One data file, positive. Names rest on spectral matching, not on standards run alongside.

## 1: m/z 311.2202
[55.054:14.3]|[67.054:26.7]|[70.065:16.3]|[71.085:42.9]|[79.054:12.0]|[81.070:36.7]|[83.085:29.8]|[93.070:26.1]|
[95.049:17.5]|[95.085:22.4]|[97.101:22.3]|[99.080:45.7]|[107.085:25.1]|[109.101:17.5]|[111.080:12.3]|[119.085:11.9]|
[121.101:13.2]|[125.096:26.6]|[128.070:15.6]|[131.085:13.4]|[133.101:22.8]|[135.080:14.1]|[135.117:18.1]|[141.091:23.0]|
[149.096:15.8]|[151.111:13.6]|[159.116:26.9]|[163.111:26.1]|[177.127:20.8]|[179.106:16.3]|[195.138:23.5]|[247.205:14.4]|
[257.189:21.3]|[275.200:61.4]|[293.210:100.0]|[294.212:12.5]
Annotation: The ion is best explained as C18H31O4+. Observed at 292 s.
Peaks: 55.054 C4H7+; 67.054 C5H7+; 71.085 C5H11+; 79.054 C6H7+; 81.070 C6H9+; 83.085 C6H11+; 93.070 C7H9+; 95.049 C6H7O+; 95.085 C7H11+; 97.101 C7H13+; 99.080 C6H11O+; 107.085 C8H11+; 109.101 C8H13+; 111.080 C7H11O+; 119.085 C9H11+; 121.101 C9H13+; 125.096 C8H13O+; 131.085 C10H11+; 133.101 C10H13+; 135.080 C9H11O+; 135.117 C10H15+; 141.091 C8H13O2+; 149.096 C10H13O+; 151.111 C10H15O+; 159.116 C12H15+; 163.111 C11H15O+; 177.127 C12H17O+; 179.106 C11H15O2+; 195.138 C12H19O2+; 247.205 C17H27O+; 257.189 C18H25O+; 275.200 C18H27O2+; 293.210 C18H29O3+

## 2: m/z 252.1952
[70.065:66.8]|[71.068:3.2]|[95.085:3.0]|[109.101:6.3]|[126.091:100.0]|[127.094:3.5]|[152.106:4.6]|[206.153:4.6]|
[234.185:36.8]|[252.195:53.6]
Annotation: Ion formula C15H26NO2+; adduct and structure open. (p = 1.00). Observed at 300 s.
Peaks: 70.065 C4H8N+; 109.101 C8H13+; 126.091 C7H12NO+; 152.106 C9H14NO+; 206.153 C13H20NO+; 234.185 C15H24NO+; 252.195 C15H26NO2+ (precursor)

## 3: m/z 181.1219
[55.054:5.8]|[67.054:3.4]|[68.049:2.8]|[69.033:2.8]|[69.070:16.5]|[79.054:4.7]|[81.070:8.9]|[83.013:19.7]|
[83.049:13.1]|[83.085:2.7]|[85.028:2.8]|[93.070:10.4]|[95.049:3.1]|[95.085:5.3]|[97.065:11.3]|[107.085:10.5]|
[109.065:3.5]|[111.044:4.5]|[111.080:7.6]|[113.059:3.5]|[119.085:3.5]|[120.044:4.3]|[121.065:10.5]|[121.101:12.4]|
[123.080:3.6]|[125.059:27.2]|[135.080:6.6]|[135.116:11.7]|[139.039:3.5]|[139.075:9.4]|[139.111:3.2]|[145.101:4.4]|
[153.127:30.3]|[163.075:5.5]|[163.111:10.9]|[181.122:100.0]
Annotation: Ion formula C11H17O2+; adduct and structure open. (p = 1.00). Observed at 300 s.
Peaks: 55.054 C4H7+; 67.054 C5H7+; 69.033 C4H5O+; 69.070 C5H9+; 79.054 C6H7+; 81.070 C6H9+; 83.013 C4H3O2+; 83.049 C5H7O+; 83.085 C6H11+; 85.028 C4H5O2+; 93.070 C7H9+; 95.049 C6H7O+; 95.085 C7H11+; 97.065 C6H9O+; 107.085 C8H11+; 109.065 C7H9O+; 111.044 C6H7O2+; 111.080 C7H11O+; 113.059 C6H9O2+; 119.085 C9H11+; 121.065 C8H9O+; 121.101 C9H13+; 123.080 C8H11O+; 125.059 C7H9O2+; 135.080 C9H11O+; 135.116 C10H15+; 139.075 C8H11O2+; 139.111 C9H15O+; 145.101 C11H13+; 153.127 C10H17O+; 163.111 C11H15O+; 181.122 C11H17O2+ (precursor)

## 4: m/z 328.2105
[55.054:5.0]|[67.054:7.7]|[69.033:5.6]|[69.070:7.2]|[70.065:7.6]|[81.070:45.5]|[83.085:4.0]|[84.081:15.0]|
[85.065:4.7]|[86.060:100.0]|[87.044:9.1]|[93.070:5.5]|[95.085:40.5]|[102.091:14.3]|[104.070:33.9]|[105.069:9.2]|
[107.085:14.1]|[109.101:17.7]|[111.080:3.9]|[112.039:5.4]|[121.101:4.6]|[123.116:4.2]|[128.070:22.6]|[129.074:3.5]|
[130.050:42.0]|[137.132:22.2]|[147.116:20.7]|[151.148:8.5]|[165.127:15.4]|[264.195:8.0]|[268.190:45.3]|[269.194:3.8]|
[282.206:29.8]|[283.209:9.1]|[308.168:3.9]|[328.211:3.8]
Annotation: Ion formula C17H30NO5+; adduct and structure open. (p = 1.00). Observed at 300 s.
Peaks: 55.054 C4H7+; 67.054 C5H7+; 69.033 C4H5O+; 69.070 C5H9+; 70.065 C4H8N+; 81.070 C6H9+; 84.081 C5H10N+; 85.065 C5H9O+; 86.060 C4H8NO+; 87.044 C4H7O2+; 93.070 C7H9+; 95.085 C7H11+; 102.091 C5H12NO+; 104.070 C4H10NO2+; 105.069 C8H9+; 107.085 C8H11+; 109.101 C8H13+; 112.039 C5H6NO2+; 121.101 C9H13+; 123.116 C9H15+; 128.070 C6H10NO2+; 130.050 C5H8NO3+; 137.132 C10H17+; 147.116 C11H15+; 151.148 C11H19+; 165.127 C11H17O+; 264.195 C16H26NO2+; 268.190 C15H26NO3+; 282.206 C16H28NO3+; 328.211 C17H30NO5+ (precursor)

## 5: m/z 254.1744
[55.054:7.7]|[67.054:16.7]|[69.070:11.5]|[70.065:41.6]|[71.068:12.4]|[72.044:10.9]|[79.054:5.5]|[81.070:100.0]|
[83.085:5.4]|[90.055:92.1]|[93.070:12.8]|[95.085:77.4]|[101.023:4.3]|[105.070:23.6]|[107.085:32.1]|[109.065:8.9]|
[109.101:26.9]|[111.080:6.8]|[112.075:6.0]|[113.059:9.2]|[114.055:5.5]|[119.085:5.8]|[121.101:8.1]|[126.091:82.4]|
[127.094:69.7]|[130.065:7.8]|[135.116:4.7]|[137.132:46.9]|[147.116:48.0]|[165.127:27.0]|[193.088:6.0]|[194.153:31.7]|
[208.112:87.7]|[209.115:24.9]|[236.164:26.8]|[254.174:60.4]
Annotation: Ion formula C14H24NO3+; adduct and structure open. (p = 1.00). Observed at 286 s.
Peaks: 55.054 C4H7+; 67.054 C5H7+; 69.070 C5H9+; 70.065 C4H8N+; 72.044 C3H6NO+; 79.054 C6H7+; 81.070 C6H9+; 83.085 C6H11+; 90.055 C3H8NO2+; 93.070 C7H9+; 95.085 C7H11+; 101.023 C4H5O3+; 105.070 C8H9+; 107.085 C8H11+; 109.065 C7H9O+; 109.101 C8H13+; 111.080 C7H11O+; 112.075 C6H10NO+; 113.059 C6H9O2+; 114.055 C5H8NO2+; 119.085 C9H11+; 121.101 C9H13+; 126.091 C7H12NO+; 130.065 C9H8N+; 135.116 C10H15+; 137.132 C10H17+; 147.116 C11H15+; 165.127 C11H17O+; 194.153 C12H20NO+; 236.164 C14H22NO2+; 254.174 C14H24NO3+ (precursor)

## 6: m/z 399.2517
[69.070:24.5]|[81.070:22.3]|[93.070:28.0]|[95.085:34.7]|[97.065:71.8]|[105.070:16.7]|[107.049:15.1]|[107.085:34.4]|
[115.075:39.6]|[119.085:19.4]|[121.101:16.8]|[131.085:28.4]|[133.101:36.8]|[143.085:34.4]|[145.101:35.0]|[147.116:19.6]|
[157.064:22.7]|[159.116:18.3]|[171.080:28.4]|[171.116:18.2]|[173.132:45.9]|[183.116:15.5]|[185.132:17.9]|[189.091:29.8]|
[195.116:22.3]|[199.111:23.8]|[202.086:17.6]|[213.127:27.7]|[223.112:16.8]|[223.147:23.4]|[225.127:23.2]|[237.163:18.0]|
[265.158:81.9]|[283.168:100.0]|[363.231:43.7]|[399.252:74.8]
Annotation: Ion formula C25H35O4+; adduct and structure open. (p = 1.00). Observed at 306 s.
Peaks: 69.070 C5H9+; 81.070 C6H9+; 93.070 C7H9+; 95.085 C7H11+; 97.065 C6H9O+; 105.070 C8H9+; 107.049 C7H7O+; 107.085 C8H11+; 115.075 C6H11O2+; 119.085 C9H11+; 121.101 C9H13+; 131.085 C10H11+; 133.101 C10H13+; 143.085 C11H11+; 145.101 C11H13+; 147.116 C11H15+; 157.064 C11H9O+; 159.116 C12H15+; 171.080 C12H11O+; 171.116 C13H15+; 173.132 C13H17+; 183.116 C14H15+; 185.132 C14H17+; 189.091 C12H13O2+; 195.116 C15H15+; 199.111 C14H15O+; 213.127 C15H17O+; 223.112 C16H15O+; 223.147 C17H19+; 225.127 C16H17O+; 237.163 C18H21+; 265.158 C19H21O+; 283.168 C19H23O2+; 363.231 C25H31O2+; 399.252 C25H35O4+ (precursor)

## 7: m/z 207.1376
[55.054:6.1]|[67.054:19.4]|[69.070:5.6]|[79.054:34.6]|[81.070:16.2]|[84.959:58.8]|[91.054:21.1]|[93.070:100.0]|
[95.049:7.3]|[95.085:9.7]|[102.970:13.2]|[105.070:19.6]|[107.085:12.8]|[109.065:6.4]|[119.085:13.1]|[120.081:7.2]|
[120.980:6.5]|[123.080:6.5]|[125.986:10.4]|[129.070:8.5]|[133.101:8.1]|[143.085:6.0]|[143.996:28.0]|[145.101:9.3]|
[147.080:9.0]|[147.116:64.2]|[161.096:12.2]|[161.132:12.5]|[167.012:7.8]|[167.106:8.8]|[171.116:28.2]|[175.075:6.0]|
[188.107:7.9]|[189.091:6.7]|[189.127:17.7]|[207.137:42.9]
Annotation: Ion formula C13H19O2+; adduct and structure open. (p = 1.00). Observed at 306 s.
Peaks: 55.054 C4H7+; 67.054 C5H7+; 69.070 C5H9+; 79.054 C6H7+; 81.070 C6H9+; 91.054 C7H7+; 93.070 C7H9+; 95.049 C6H7O+; 95.085 C7H11+; 105.070 C8H9+; 107.085 C8H11+; 109.065 C7H9O+; 119.085 C9H11+; 123.080 C8H11O+; 129.070 C10H9+; 133.101 C10H13+; 143.085 C11H11+; 145.101 C11H13+; 147.080 C10H11O+; 147.116 C11H15+; 161.096 C11H13O+; 161.132 C12H17+; 167.106 C10H15O2+; 171.116 C13H15+; 189.127 C13H17O+; 207.137 C13H19O2+ (precursor)

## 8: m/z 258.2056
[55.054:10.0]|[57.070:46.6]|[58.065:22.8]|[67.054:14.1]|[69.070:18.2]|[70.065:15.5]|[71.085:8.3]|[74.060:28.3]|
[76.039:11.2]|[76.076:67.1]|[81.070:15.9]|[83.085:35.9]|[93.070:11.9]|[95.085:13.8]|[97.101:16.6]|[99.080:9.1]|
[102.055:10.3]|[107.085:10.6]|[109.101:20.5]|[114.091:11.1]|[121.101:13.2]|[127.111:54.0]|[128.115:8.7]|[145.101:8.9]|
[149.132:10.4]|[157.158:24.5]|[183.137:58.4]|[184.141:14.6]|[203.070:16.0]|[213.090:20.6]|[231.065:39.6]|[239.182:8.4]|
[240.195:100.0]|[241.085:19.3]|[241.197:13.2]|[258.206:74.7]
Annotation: Ion formula C14H28NO3+; adduct and structure open. (p = 1.00). Observed at 287 s.
Peaks: 55.054 C4H7+; 57.070 C4H9+; 58.065 C3H8N+; 67.054 C5H7+; 69.070 C5H9+; 70.065 C4H8N+; 71.085 C5H11+; 74.060 C3H8NO+; 76.039 C2H6NO2+; 76.076 C3H10NO+; 81.070 C6H9+; 83.085 C6H11+; 93.070 C7H9+; 95.085 C7H11+; 97.101 C7H13+; 99.080 C6H11O+; 102.055 C4H8NO2+; 107.085 C8H11+; 109.101 C8H13+; 114.091 C6H12NO+; 121.101 C9H13+; 127.111 C8H15O+; 145.101 C11H13+; 149.132 C11H17+; 157.158 C10H21O+; 183.137 C11H19O2+; 240.195 C14H26NO2+; 258.206 C14H28NO3+ (precursor)

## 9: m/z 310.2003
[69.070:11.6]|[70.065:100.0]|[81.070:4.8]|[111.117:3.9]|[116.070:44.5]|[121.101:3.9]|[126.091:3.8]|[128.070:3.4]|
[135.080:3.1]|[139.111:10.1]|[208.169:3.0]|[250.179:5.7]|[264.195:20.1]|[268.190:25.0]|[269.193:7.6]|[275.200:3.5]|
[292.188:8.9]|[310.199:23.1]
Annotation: Ion formula C17H28NO4+; adduct and structure open. (p = 1.00). Observed at 305 s.
Peaks: 69.070 C5H9+; 70.065 C4H8N+; 81.070 C6H9+; 116.070 C5H10NO2+; 139.111 C9H15O+; 250.179 C15H24NO2+; 264.195 C16H26NO2+; 268.190 C15H26NO3+; 310.199 C17H28NO4+ (precursor)

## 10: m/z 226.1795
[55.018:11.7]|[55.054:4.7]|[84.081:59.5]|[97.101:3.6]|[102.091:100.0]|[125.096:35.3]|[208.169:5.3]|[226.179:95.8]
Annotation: C13H24NO2+; most likely C13H23NO2 as [M+H]+. No structure assigned. (p = 1.00). Observed at 289 s.
Peaks: 55.018 C3H3O+; 55.054 C4H7+; 84.081 C5H10N+; 102.091 C5H12NO+; 125.096 C8H13O+; 208.169 C13H22NO+; 226.179 C13H24NO2+ (precursor)

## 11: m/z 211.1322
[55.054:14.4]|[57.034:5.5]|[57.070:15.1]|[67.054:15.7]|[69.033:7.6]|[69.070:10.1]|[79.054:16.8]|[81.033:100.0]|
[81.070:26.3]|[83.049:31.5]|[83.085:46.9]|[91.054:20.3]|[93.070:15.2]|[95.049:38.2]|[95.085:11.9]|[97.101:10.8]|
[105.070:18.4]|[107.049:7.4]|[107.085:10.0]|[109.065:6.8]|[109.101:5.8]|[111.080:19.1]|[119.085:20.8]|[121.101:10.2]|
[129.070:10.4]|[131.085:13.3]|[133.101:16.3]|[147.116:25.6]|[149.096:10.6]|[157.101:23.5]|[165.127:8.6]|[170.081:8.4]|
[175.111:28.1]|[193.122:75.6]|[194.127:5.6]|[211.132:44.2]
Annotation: Ion formula C12H19O3+; adduct and structure open. (p = 1.00). Observed at 293 s.
Peaks: 55.054 C4H7+; 57.034 C3H5O+; 57.070 C4H9+; 67.054 C5H7+; 69.033 C4H5O+; 69.070 C5H9+; 79.054 C6H7+; 81.033 C5H5O+; 81.070 C6H9+; 83.049 C5H7O+; 83.085 C6H11+; 91.054 C7H7+; 93.070 C7H9+; 95.049 C6H7O+; 95.085 C7H11+; 97.101 C7H13+; 105.070 C8H9+; 107.049 C7H7O+; 107.085 C8H11+; 109.065 C7H9O+; 109.101 C8H13+; 111.080 C7H11O+; 119.085 C9H11+; 121.101 C9H13+; 129.070 C10H9+; 131.085 C10H11+; 133.101 C10H13+; 147.116 C11H15+; 149.096 C10H13O+; 157.101 C12H13+; 165.127 C11H17O+; 175.111 C12H15O+; 193.122 C12H17O2+; 211.132 C12H19O3+ (precursor)

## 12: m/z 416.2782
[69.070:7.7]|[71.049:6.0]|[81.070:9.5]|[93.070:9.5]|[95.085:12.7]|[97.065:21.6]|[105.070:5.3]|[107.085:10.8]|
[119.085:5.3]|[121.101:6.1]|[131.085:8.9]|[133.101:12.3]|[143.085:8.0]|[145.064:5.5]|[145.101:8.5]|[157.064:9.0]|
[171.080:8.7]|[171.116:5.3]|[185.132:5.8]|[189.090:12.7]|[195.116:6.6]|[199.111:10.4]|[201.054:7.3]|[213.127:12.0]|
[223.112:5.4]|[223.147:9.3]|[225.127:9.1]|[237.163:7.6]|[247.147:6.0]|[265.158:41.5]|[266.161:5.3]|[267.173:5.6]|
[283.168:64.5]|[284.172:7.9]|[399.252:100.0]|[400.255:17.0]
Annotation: Ion formula C25H38NO4+; adduct and structure open. (p = 1.00). Observed at 296 s.
Peaks: 69.070 C5H9+; 71.049 C4H7O+; 81.070 C6H9+; 93.070 C7H9+; 95.085 C7H11+; 97.065 C6H9O+; 105.070 C8H9+; 107.085 C8H11+; 119.085 C9H11+; 121.101 C9H13+; 131.085 C10H11+; 133.101 C10H13+; 143.085 C11H11+; 145.064 C10H9O+; 145.101 C11H13+; 157.064 C11H9O+; 171.080 C12H11O+; 171.116 C13H15+; 185.132 C14H17+; 189.090 C12H13O2+; 195.116 C15H15+; 199.111 C14H15O+; 201.054 C12H9O3+; 213.127 C15H17O+; 223.112 C16H15O+; 223.147 C17H19+; 225.127 C16H17O+; 237.163 C18H21+; 267.173 C19H23O+; 283.168 C19H23O2+; 399.252 C25H35O4+

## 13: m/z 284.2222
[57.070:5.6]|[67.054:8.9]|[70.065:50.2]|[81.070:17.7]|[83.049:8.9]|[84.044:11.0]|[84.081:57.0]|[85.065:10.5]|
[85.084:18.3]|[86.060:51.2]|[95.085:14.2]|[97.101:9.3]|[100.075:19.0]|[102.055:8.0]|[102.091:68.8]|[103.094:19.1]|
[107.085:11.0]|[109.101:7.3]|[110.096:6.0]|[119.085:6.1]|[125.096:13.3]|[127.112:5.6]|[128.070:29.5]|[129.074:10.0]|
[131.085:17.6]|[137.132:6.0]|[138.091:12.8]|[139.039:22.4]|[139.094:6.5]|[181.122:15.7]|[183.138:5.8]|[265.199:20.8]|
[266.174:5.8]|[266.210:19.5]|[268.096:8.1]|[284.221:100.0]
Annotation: Ion formula C16H30NO3+; adduct and structure open. Likely class: Pyrrolidines. (p = 1.00). Observed at 312 s.
Peaks: 57.070 C4H9+; 67.054 C5H7+; 70.065 C4H8N+; 81.070 C6H9+; 83.049 C5H7O+; 84.044 C4H6NO+; 84.081 C5H10N+; 85.065 C5H9O+; 86.060 C4H8NO+; 95.085 C7H11+; 97.101 C7H13+; 100.075 C5H10NO+; 102.055 C4H8NO2+; 102.091 C5H12NO+; 107.085 C8H11+; 109.101 C8H13+; 110.096 C7H12N+; 119.085 C9H11+; 125.096 C8H13O+; 127.112 C8H15O+; 128.070 C6H10NO2+; 131.085 C10H11+; 137.132 C10H17+; 138.091 C8H12NO+; 139.039 C7H7O3+; 181.122 C11H17O2+; 183.138 C11H19O2+; 266.210 C16H28NO2+; 284.221 C16H30NO3+ (precursor)

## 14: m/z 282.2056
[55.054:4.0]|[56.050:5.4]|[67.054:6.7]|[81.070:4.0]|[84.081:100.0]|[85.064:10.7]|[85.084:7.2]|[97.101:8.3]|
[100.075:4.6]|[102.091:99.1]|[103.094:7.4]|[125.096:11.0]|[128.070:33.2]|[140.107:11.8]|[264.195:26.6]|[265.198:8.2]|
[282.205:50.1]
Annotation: Ion formula C16H28NO3+; adduct and structure open. Likely class: Pyrrolidines. (p = 1.00). Observed at 293 s.
Peaks: 55.054 C4H7+; 56.050 C3H6N+; 67.054 C5H7+; 81.070 C6H9+; 84.081 C5H10N+; 85.064 C5H9O+; 97.101 C7H13+; 100.075 C5H10NO+; 102.091 C5H12NO+; 125.096 C8H13O+; 128.070 C6H10NO2+; 140.107 C8H14NO+; 264.195 C16H26NO2+; 282.205 C16H28NO3+ (precursor)

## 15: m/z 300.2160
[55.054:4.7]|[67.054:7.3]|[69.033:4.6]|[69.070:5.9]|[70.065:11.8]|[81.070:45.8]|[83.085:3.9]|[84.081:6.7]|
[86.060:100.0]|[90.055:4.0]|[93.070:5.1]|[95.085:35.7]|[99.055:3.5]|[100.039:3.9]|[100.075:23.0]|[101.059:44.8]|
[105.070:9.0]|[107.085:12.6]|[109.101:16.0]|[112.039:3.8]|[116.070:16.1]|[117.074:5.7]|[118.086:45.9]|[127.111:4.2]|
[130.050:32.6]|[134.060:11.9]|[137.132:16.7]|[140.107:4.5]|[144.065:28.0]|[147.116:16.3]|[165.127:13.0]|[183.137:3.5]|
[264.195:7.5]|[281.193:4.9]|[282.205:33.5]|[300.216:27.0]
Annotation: C16H30NO4+; most likely C16H29NO4 as [M+H]+. No structure assigned. (p = 0.92). Observed at 297 s.
Peaks: 55.054 C4H7+; 67.054 C5H7+; 69.033 C4H5O+; 69.070 C5H9+; 70.065 C4H8N+; 81.070 C6H9+; 84.081 C5H10N+; 86.060 C4H8NO+; 93.070 C7H9+; 95.085 C7H11+; 100.075 C5H10NO+; 101.059 C5H9O2+; 105.070 C8H9+; 107.085 C8H11+; 109.101 C8H13+; 116.070 C5H10NO2+; 118.086 C5H12NO2+; 127.111 C8H15O+; 130.050 C5H8NO3+; 134.060 C8H8NO+; 137.132 C10H17+; 140.107 C8H14NO+; 144.065 C6H10NO3+; 147.116 C11H15+; 165.127 C11H17O+; 264.195 C16H26NO2+; 282.205 C16H28NO3+; 300.216 C16H30NO4+ (precursor)

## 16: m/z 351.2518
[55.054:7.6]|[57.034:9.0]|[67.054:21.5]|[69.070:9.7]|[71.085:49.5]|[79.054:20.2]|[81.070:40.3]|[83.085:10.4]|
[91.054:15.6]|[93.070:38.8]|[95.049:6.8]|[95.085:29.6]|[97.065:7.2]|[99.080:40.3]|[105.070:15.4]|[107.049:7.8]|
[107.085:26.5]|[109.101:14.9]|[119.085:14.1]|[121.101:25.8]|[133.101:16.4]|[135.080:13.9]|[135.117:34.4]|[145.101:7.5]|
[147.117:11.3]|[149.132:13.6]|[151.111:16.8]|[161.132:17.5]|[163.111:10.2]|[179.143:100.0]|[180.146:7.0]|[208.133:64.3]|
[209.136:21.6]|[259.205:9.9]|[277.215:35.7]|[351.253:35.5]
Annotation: Ion formula C21H35O4+; adduct and structure open. (p = 1.00). Observed at 308 s.
Peaks: 55.054 C4H7+; 57.034 C3H5O+; 67.054 C5H7+; 69.070 C5H9+; 71.085 C5H11+; 79.054 C6H7+; 81.070 C6H9+; 83.085 C6H11+; 91.054 C7H7+; 93.070 C7H9+; 95.049 C6H7O+; 95.085 C7H11+; 97.065 C6H9O+; 99.080 C6H11O+; 105.070 C8H9+; 107.049 C7H7O+; 107.085 C8H11+; 109.101 C8H13+; 119.085 C9H11+; 121.101 C9H13+; 133.101 C10H13+; 135.080 C9H11O+; 135.117 C10H15+; 145.101 C11H13+; 147.117 C11H15+; 149.132 C11H17+; 151.111 C10H15O+; 161.132 C12H17+; 163.111 C11H15O+; 179.143 C12H19O+; 259.205 C18H27O+; 277.215 C18H29O2+; 351.253 C21H35O4+ (precursor)

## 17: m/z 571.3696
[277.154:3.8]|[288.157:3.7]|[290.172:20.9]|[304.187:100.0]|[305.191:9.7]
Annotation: Unassigned. Observed at 292 s.

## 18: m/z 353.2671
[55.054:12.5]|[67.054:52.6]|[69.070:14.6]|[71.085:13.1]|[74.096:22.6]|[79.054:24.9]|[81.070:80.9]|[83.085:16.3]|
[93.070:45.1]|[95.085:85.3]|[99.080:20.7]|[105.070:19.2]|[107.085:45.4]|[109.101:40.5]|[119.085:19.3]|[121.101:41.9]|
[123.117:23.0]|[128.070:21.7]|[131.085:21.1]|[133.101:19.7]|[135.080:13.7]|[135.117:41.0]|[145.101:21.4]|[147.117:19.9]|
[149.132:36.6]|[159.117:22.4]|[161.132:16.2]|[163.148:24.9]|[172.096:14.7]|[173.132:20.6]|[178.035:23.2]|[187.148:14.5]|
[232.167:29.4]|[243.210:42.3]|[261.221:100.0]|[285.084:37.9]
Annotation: Lipid MG 18:3 (C21H36O4, [M+H]+), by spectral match. The chain is known only by its carbons and double bonds. (monoacylglycerol). Observed at 306 s.
Peaks: 55.054 C4H7+; 67.054 C5H7+; 69.070 C5H9+; 79.054 C6H7+; 81.070 C6H9+; 83.085 C6H11+; 93.070 C7H9+; 95.085 C7H11+; 99.080 C6H11O+; 105.070 C8H9+; 107.085 C8H11+; 109.101 C8H13+; 119.085 C9H11+; 121.101 C9H13+; 123.117 C9H15+; 131.085 C10H11+; 133.101 C10H13+; 135.117 C10H15+; 145.101 C11H13+; 147.117 C11H15+; 149.132 C11H17+; 159.117 C12H15+; 161.132 C12H17+; 163.148 C12H19+; 173.132 C13H17+; 187.148 C14H19+; 243.210 C18H27+; 261.221 C18H29O+

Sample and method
Source given for the study: Alternaria
MS platform: Q Exactive
Sample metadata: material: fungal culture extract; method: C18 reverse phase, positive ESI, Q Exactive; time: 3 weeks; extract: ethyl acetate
Project: Chemical and Genetic Fungal Diversity
